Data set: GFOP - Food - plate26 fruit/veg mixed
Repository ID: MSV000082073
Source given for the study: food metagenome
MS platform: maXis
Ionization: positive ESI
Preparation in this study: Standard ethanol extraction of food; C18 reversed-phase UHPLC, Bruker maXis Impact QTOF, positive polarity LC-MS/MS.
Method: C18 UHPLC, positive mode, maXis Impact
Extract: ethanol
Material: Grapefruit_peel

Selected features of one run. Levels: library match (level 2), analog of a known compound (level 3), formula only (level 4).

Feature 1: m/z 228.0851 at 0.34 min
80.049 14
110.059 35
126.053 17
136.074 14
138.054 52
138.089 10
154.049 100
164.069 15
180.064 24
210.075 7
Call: Ion formula C10H14NO5+; adduct and structure open.
Annotated peaks: 80.049 = C5H6N+; 110.059 = C6H8NO+; 126.053 = C6H8NO2+; 136.074 = C8H10NO+; 138.054 = C7H8NO2+; 138.089 = C8H12NO+; 154.049 = C7H8NO3+; 164.069 = C9H10NO2+; 180.064 = C9H10NO3+; 210.075 = C10H12NO4+

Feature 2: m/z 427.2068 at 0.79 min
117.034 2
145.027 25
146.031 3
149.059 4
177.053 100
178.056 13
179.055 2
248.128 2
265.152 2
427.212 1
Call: C20H31N2O8+; most likely C20H30N2O8 as [M+H]+. No structure assigned. Likely class: Cinnamic acids and derivatives.
Annotated peaks: 145.027 = C9H5O2+; 177.053 = C10H9O3+
Possible structures for C20H30N2O8 [M+H]+ (probability): 0.21 COc1cc(C=CC(=O)NCCCCNCC(=O)C(O)C(O)C(O)CO)ccc1O (in silico); 0.79 none of these

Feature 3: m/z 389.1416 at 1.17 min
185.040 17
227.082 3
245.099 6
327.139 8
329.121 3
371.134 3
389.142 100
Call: C15H26NaO10+; most likely C15H26O10 as [M+Na]+. No structure assigned.
Annotated peaks: 185.040 = C6H10NaO5+; 327.139 = C14H24NaO7+; 329.121 = C15H21O8+; 389.142 = C15H26NaO10+ (precursor)
Possible structures for C15H26O10 [M+Na]+ (probability): 0.13 CC(C)OC1OC(COC(=O)CC(C)(O)CC(=O)O)C(O)C(O)C1O; 0.13 CC(C)OC1OC(CO)C(OC(=O)CC(C)(O)CC(=O)O)C(O)C1O; 0.74 none of these

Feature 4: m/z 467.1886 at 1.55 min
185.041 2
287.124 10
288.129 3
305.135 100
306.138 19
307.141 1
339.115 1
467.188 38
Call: C21H32NaO10+; most likely C21H32O10 as [M+Na]+. No structure assigned.
Annotated peaks: 287.124 = C15H20NaO4+; 467.188 = C21H32NaO10+ (precursor)

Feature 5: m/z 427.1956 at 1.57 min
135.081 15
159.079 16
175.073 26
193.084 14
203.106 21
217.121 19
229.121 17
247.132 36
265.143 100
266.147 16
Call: C21H31O9+; most likely C21H30O9 as [M+H]+. No structure assigned.
Annotated peaks: 135.081 = C9H11O+; 159.079 = C11H11O+; 175.073 = C11H11O2+; 193.084 = C11H13O3+; 203.106 = C13H15O2+; 217.121 = C14H17O2+; 229.121 = C15H17O2+; 247.132 = C15H19O3+; 265.143 = C15H21O4+

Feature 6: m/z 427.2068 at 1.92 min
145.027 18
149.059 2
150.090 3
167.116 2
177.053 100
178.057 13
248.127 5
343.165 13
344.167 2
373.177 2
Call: C20H31N2O8+; most likely C20H30N2O8 as [M+H]+. No structure assigned. Likely class: Cinnamic acids and derivatives.
Annotated peaks: 145.027 = C9H5O2+; 177.053 = C10H9O3+; 248.127 = C14H18NO3+; 343.165 = C19H23N2O4+
Possible structures for C20H30N2O8 [M+H]+ (probability): 0.21 COc1cc(C=CC(=O)NCCCCNCC(=O)C(O)C(O)C(O)CO)ccc1O (in silico); 0.79 none of these

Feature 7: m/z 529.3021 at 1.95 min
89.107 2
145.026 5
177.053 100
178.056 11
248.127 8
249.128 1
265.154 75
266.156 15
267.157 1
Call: Ion formula C28H41N4O6+; adduct and structure open. Likely class: Cinnamic acids and derivatives.
Annotated peaks: 145.026 = C9H5O2+; 177.053 = C10H9O3+; 248.127 = C14H18NO3+; 265.154 = C14H21N2O3+

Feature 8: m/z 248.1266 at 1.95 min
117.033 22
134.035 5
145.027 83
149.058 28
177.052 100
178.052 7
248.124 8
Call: Ion formula C14H18NO3+; adduct and structure open. Likely class: Cinnamic acids and derivatives.
Annotated peaks: 117.033 = C8H5O+; 145.027 = C9H5O2+; 149.058 = C9H9O2+; 177.052 = C10H9O3+; 248.124 = C14H18NO3+ (precursor)

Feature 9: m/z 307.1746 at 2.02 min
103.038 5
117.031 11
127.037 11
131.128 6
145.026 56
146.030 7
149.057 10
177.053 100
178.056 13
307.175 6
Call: Formula C15H22N4O3, ion [M+H]+. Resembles Feruloyl agmatine (COc1cc(C=CC(=O)NCCCCN=C(N)N)ccc1O) but not peak for peak; possibly an isomer.
Annotated peaks: 131.128 = C5H15N4+; 145.026 = C9H5O2+; 149.057 = C9H9O2+; 177.053 = C10H9O3+; 307.175 = C15H23N4O3+ (precursor)

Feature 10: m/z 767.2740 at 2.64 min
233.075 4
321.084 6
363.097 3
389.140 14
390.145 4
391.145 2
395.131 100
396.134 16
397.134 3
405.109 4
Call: Ion formula C34H48NaO18+; adduct and structure open. Likely class: Organooxygen compounds.

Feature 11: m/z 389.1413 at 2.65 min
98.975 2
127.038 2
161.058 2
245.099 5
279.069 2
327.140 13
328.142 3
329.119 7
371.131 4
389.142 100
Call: C15H26NaO10+; most likely C15H26O10 as [M+Na]+. No structure assigned.
Annotated peaks: 127.038 = C6H7O3+; 161.058 = C10H9O2+; 327.140 = C14H24NaO7+; 371.131 = C15H24NaO9+; 389.142 = C15H26NaO10+ (precursor)
Possible structures for C15H26O10 [M+Na]+ (probability): 0.37 CC(C)OC1OC(COC(=O)CC(C)(O)CC(=O)O)C(O)C(O)C1O; 0.10 CC(C)OC1OC(CO)C(OC(=O)CC(C)(O)CC(=O)O)C(O)C1O; 0.53 none of these

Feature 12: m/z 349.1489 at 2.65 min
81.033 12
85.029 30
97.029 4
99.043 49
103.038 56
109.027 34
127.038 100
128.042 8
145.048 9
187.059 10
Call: Ion formula C15H25O9+; adduct and structure open.
Annotated peaks: 81.033 = C5H5O+; 85.029 = C4H5O2+; 99.043 = C5H7O2+; 103.038 = C4H7O3+; 109.027 = C6H5O2+; 127.038 = C6H7O3+; 145.048 = C6H9O4+; 187.059 = C8H11O5+
Possible structures for C15H26O10 [M+H-H2O]+ (probability): 0.30 CC(C)OC1OC(COC(=O)CC(C)(O)CC(=O)O)C(O)C(O)C1O; 0.07 CC(C)OC1OC(CO)C(OC(=O)CC(C)(O)CC(=O)O)C(O)C1O; 0.63 none of these

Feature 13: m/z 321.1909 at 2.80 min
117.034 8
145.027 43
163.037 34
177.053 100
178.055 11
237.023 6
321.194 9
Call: C16H25N4O3+; most likely C16H24N4O3 as [M+H]+. No structure assigned. Likely class: Cinnamic acids and derivatives.
Annotated peaks: 145.027 = C9H5O2+; 163.037 = C9H7O3+; 177.053 = C10H9O3+
Possible structures for C16H24N4O3 [M+H]+ (probability): 0.20 CN=C(N)NCCCCNC(=O)C=Cc1ccc(O)c(OC)c1 (in silico); 0.80 none of these

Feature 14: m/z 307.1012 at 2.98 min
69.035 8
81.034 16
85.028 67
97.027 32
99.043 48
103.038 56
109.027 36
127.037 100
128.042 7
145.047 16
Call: Ion formula C12H19O9+; adduct and structure open.
Annotated peaks: 81.034 = C5H5O+; 85.028 = C4H5O2+; 97.027 = C5H5O2+; 99.043 = C5H7O2+; 103.038 = C4H7O3+; 109.027 = C6H5O2+; 127.037 = C6H7O3+
Possible structures (probability): 0.30 CC(O)(CC(=O)O)CC(=O)OCC1OC(O)C(O)C(O)C1O as [M+H-H2O]+; 0.04 OCC1=CC(O)C(O)C(OC2C(CO)OC(O)C(O)C2O)O1 as [M+H-H2O]+; 0.04 CC(=O)OCC1OC(OC2COC(=O)C2)C(O)C(O)C1O as [M+H]+ (in silico); 0.62 none of these

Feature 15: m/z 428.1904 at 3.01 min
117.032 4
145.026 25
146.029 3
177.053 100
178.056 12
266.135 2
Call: Ion formula C20H30NO9+; adduct and structure open.
Annotated peaks: 145.026 = C9H5O2+; 177.053 = C10H9O3+

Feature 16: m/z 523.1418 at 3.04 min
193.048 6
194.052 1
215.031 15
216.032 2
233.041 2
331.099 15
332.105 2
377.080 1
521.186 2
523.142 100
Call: Formula C22H28O13, ion [M+Na]+. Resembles 6-methoxy-7-[3,4,5-trihydroxy-6-[(3,4,5-trihydroxy-6-methyloxan-2-yl)oxymethyl]oxan-2-yl]oxychromen-2-one (COc1cc2ccc(=O)oc2cc1OC1OC(COC2OC(C)C(O)C(O)C2O)C(O)C(O)C1O) but not peak for peak; possibly an isomer.
Annotated peaks: 377.080 = C16H18NaO9+; 523.142 = C22H28NaO13+ (precursor)

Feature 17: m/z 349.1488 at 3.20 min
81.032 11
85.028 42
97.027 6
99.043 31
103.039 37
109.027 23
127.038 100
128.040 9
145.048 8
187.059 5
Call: Ion formula C15H25O9+; adduct and structure open.
Annotated peaks: 81.032 = C5H5O+; 85.028 = C4H5O2+; 97.027 = C5H5O2+; 99.043 = C5H7O2+; 103.039 = C4H7O3+; 109.027 = C6H5O2+; 127.038 = C6H7O3+; 145.048 = C6H9O4+; 187.059 = C8H11O5+
Possible structures for C15H26O10 [M+H-H2O]+ (probability): 0.30 CC(C)OC1OC(COC(=O)CC(C)(O)CC(=O)O)C(O)C(O)C1O; 0.07 CC(C)OC1OC(CO)C(OC(=O)CC(C)(O)CC(=O)O)C(O)C1O; 0.63 none of these

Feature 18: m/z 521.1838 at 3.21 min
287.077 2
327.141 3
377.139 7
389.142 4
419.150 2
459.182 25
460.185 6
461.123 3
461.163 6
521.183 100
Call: C20H34NaO14+; most likely C20H34O14 as [M+Na]+. No structure assigned.
Annotated peaks: 459.182 = C19H32NaO11+; 461.123 = C17H26NaO13+; 521.183 = C20H34NaO14+ (precursor)
Possible structures for C20H34O14 [M+Na]+ (probability): 0.05 CC(C)OC1OC(COC(=O)CC(C)(O)CC(=O)O)C(O)C(OC2OCC(O)C(O)C2O)C1O (in silico); 0.05 CC(C)OC1OC(COC(=O)CC(C)(O)CC(=O)O)C(O)C(O)C1OC1OCC(O)(CO)C1O (in silico); 0.90 none of these

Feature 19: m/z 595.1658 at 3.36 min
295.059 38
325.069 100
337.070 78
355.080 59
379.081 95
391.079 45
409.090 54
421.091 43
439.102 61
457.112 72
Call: C27H30O15, seen as [M+H]+. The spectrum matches Vicenin 2, O=c1cc(-c2ccc(O)cc2)oc2c(C3OC(CO)C(O)C(O)C3O)c(O)c(C3OC(CO)C(O)C(O)C3O)c(O)c12 (MSI level 2). Alternative with the same formula: 5,7-dihydroxy-3-(4-hydroxyphenyl)-6,8-bis[3,4,5-trihydroxy-6-(hydroxymethyl)oxan-2-yl]chromen-4-one (O=c1c(-c2ccc(O)cc2)coc2c(C3OC(CO)C(O)C(O)C3O)c(O)c(C3OC(CO)C(O)C(O)C3O)c(O)c12).
Annotated peaks: 295.059 = C17H11O5+; 325.069 = C18H13O6+; 337.070 = C19H13O6+; 355.080 = C19H15O7+; 379.081 = C14H19O12+; 421.091 = C16H21O13+; 439.102 = C16H23O14+

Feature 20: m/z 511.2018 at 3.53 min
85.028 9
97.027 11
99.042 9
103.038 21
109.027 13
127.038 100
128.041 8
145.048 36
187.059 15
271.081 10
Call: C21H35O14+; most likely C21H34O14 as [M+H]+. No structure assigned.
Annotated peaks: 85.028 = C4H5O2+; 97.027 = C5H5O2+; 99.042 = C5H7O2+; 103.038 = C4H7O3+; 109.027 = C6H5O2+; 127.038 = C6H7O3+; 145.048 = C6H9O4+; 187.059 = C8H11O5+; 271.081 = C12H15O7+

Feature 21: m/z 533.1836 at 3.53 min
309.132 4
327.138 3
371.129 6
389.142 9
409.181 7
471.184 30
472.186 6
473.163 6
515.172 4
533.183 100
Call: C21H34NaO14+; most likely C21H34O14 as [M+Na]+. No structure assigned.
Annotated peaks: 309.132 = C16H21O6+; 371.129 = C15H24NaO9+; 409.181 = C19H30NaO8+; 471.184 = C20H32NaO11+; 515.172 = C21H32NaO13+; 533.183 = C21H34NaO14+ (precursor)

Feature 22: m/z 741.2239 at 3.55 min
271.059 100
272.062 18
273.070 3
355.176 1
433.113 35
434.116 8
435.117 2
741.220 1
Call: Ion formula C33H41O19+; adduct and structure open. Likely class: Flavonoids.
Annotated peaks: 271.059 = C15H11O5+; 741.220 = C33H41O19+ (precursor)
Possible structures (probability): 0.15 Pelargonidin 3-robinobioside-5-glucoside, CC1OC(OCC2OC(Oc3cc4c(OC5OC(CO)C(O)C(O)C5O)cc(O)cc4[o+]c3-c3ccc(O)cc3)C(O)C(O)C2O)C(O)C(O)C1O as [M]+; 0.06 CC1OC(OC2C(Oc3cc(O)c4c(=O)cc(-c5ccc(OC6OC(CO)C(O)C(O)C6O)cc5)oc4c3)OC(CO)C(O)C2O)C(O)C(O)C1O as [M+H]+; 0.03 CC1OC(OCC2OC(Oc3cc4c(O)cc(OC5OC(CO)C(O)C(O)C5O)cc4[o+]c3-c3ccc(O)cc3)C(O)C(O)C2O)C(O)C(O)C1O as [M]+; 0.76 none of these

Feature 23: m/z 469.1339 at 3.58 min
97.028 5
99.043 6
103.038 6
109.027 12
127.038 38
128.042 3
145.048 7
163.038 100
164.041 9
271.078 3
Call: Ion formula C21H25O12+; adduct and structure open.
Annotated peaks: 97.028 = C5H5O2+; 99.043 = C5H7O2+; 103.038 = C4H7O3+; 109.027 = C6H5O2+; 127.038 = C6H7O3+; 145.048 = C6H9O4+; 163.038 = C9H7O3+

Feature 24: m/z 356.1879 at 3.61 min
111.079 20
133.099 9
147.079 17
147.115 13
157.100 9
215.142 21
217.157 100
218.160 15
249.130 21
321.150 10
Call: Ion formula C18H30NO4S+; adduct and structure open.
Annotated peaks: 111.079 = C7H11O+; 133.099 = C10H13+; 147.079 = C10H11O+; 147.115 = C11H15+; 157.100 = C12H13+; 215.142 = C15H19O+; 217.157 = C15H21O+; 249.130 = C15H21OS+; 321.150 = C18H25O3S+

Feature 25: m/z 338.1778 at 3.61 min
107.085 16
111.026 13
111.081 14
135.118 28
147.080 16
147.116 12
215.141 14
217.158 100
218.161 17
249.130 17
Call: Ion formula C18H28NO3S+; adduct and structure open.
Annotated peaks: 107.085 = C8H11+; 111.026 = C6H7S+; 111.081 = C7H11O+; 147.080 = C10H11O+; 147.116 = C11H15+; 215.141 = C15H19O+; 217.158 = C15H21O+; 249.130 = C15H21OS+

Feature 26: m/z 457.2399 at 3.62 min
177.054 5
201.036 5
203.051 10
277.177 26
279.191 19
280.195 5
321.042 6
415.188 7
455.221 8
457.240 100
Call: C21H38NaO9+; most likely C21H38O9 as [M+Na]+. No structure assigned.
Annotated peaks: 177.054 = C10H9O3+; 277.177 = C15H26NaO3+; 415.188 = C18H32NaO9+; 457.240 = C21H38NaO9+ (precursor)

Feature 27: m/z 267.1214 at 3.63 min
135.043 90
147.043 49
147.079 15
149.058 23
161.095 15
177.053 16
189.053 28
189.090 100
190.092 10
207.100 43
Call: C14H19O5+; most likely C14H18O5 as [M+H]+. No structure assigned. Likely class: Coumarans.
Annotated peaks: 135.043 = C8H7O2+; 147.043 = C9H7O2+; 147.079 = C10H11O+; 149.058 = C9H9O2+; 161.095 = C11H13O+; 177.053 = C10H9O3+; 189.053 = C11H9O3+; 189.090 = C12H13O2+; 207.100 = C12H15O3+
Possible structures for C14H18O5 [M+H]+ (probability): 0.33 CC(C)(O)C1Cc2c(ccc(CCC(=O)O)c2O)O1; 0.08 CC1(C)Oc2cc(O)c(CCC(=O)O)cc2CC1O; 0.05 CC(C)(O)C1Cc2ccc(CCC(=O)O)c(O)c2O1; 0.04 CC(C)(O)C1Cc2cc(CCC(=O)O)c(O)cc2O1 (in silico); 0.50 none of these

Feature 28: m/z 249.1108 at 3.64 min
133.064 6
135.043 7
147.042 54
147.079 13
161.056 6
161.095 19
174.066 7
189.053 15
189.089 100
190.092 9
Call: Ion formula C14H17O4+; adduct and structure open.
Annotated peaks: 133.064 = C9H9O+; 135.043 = C8H7O2+; 147.042 = C9H7O2+; 147.079 = C10H11O+; 161.095 = C11H13O+; 189.053 = C11H9O3+; 189.089 = C12H13O2+

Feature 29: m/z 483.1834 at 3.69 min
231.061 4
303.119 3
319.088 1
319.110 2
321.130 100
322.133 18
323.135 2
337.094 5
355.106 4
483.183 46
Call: C21H32NaO11+; most likely C21H32O11 as [M+Na]+. No structure assigned.

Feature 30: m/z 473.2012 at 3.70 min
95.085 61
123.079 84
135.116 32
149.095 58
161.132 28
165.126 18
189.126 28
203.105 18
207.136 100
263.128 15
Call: C22H33O11+; most likely C22H32O11 as [M+H]+. No structure assigned.
Annotated peaks: 95.085 = C7H11+; 123.079 = C8H11O+; 135.116 = C10H15+; 149.095 = C10H13O+; 161.132 = C12H17+; 165.126 = C11H17O+; 189.126 = C13H17O+; 203.105 = C13H15O2+; 207.136 = C13H19O2+

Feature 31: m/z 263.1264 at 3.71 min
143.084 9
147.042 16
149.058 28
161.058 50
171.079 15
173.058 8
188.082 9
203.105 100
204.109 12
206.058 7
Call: Ion formula C15H19O4+; adduct and structure open. May be an in-source fragment of 30.
Annotated peaks: 143.084 = C11H11+; 147.042 = C9H7O2+; 149.058 = C9H9O2+; 161.058 = C10H9O2+; 171.079 = C12H11O+; 173.058 = C11H9O2+; 203.105 = C13H15O2+

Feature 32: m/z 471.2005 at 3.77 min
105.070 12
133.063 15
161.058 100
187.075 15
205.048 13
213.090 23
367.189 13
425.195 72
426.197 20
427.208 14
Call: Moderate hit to Limonin, CC1(C)OC2CC(=O)OCC23C1CC(=O)C1(C)C3CCC2(C)C(c3ccoc3)OC(=O)C3OC321; C26H30O8 as [M+H]+. The formula is firmer than the structure. Compound class: Lipids and lipid-like molecules / Prenol lipids.
Annotated peaks: 105.070 = C8H9+; 133.063 = C9H9O+; 161.058 = C10H9O2+; 187.075 = C12H11O2+; 205.048 = C11H9O4+; 213.090 = C14H13O2+; 367.189 = C23H27O4+; 425.195 = C25H29O6+; 427.208 = C25H31O6+

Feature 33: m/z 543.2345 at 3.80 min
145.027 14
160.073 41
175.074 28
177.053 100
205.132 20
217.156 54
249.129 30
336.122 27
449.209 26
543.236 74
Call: No annotation.

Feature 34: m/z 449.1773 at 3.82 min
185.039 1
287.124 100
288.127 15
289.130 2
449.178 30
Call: C21H30NaO9+; most likely C21H30O9 as [M+Na]+. No structure assigned.
Annotated peaks: 287.124 = C15H20NaO4+; 449.178 = C21H30NaO9+ (precursor)

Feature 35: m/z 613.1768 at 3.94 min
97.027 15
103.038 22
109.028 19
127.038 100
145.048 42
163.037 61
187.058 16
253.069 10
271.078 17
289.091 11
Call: Ion formula C27H33O16+; adduct and structure open.
Annotated peaks: 97.027 = C5H5O2+; 103.038 = C4H7O3+; 109.028 = C6H5O2+; 127.038 = C6H7O3+; 145.048 = C6H9O4+; 163.037 = C9H7O3+; 187.058 = C8H11O5+; 253.069 = C12H13O6+; 271.078 = C12H15O7+; 289.091 = C12H17O8+

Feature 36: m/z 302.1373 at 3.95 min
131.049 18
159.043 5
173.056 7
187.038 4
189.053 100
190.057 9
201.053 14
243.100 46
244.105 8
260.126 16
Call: Ion formula C17H20NO4+; adduct and structure open. Likely class: Coumarins and derivatives.
Annotated peaks: 131.049 = C9H7O+; 159.043 = C10H7O2+; 187.038 = C11H7O3+; 189.053 = C11H9O3+; 201.053 = C12H9O3+; 243.100 = C15H15O3+; 260.126 = C15H18NO3+

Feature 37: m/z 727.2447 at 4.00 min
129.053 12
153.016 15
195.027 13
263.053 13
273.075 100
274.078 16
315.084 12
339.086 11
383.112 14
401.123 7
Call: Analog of Theaflavanoside II (CC1OC(OC2C(Oc3cc(O)c4c(c3)OC(c3ccc(O)cc3)CC4=O)OC(COC3OCC(O)C(O)C3O)C(O)C2O)C(O)C(O)C1O); mass difference +14.0157, +CH2. So [M+H]+ of C33H42O18. The link is tentative.
Annotated peaks: 129.053 = C6H9O3+; 153.016 = C7H5O4+; 195.027 = C9H7O5+; 273.075 = C15H13O5+; 315.084 = C17H15O6+

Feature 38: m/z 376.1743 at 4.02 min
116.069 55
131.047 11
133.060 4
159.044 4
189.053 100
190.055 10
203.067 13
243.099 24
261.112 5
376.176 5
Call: C20H26NO6+; most likely C20H25NO6 as [M+H]+. No structure assigned.
Annotated peaks: 116.069 = C5H10NO2+; 131.047 = C9H7O+; 189.053 = C11H9O3+; 203.067 = C12H11O3+; 243.099 = C15H15O3+; 376.176 = C20H26NO6+ (precursor)
